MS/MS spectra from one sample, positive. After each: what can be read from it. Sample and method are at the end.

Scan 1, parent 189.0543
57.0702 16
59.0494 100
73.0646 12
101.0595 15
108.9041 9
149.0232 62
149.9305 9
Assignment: The ion is best explained as C11H9O3+. tR 655 s.

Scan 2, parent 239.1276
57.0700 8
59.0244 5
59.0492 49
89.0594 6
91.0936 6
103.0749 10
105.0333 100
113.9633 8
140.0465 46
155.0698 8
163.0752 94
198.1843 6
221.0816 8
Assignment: Assigned ions: 163.0752 C10H11O2+, 105.0333 C7H5O+, 103.0749 C5H11O2+, 59.0492 C3H7O+. C13H19O4+; most likely C13H18O4 as [M+H]+. No structure assigned. (p = 0.96). tR 658 s.
Possible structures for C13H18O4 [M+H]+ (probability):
- 2-[2-(2-methoxyethoxy)ethoxy]-1-phenylethanone, COCCOCCOCC(=O)c1ccccc1 14%
- 1-(2-hydroxypropoxy)propan-2-yl benzoate, CC(O)COCC(C)OC(=O)c1ccccc1 9%
- something else 77%

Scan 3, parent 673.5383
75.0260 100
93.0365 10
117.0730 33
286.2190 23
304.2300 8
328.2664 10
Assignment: Unassigned. tR 659 s.

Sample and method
Listed for the study as a whole: Aspergillaceae sp., Meruliaceae sp.
Instrument: Q Exactive Plus
Study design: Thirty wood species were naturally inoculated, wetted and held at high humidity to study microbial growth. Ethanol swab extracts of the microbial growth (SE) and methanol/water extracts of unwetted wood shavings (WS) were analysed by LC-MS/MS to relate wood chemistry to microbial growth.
Material: unwetted wood shavings
Extract: 50/50 methanol/water
Project: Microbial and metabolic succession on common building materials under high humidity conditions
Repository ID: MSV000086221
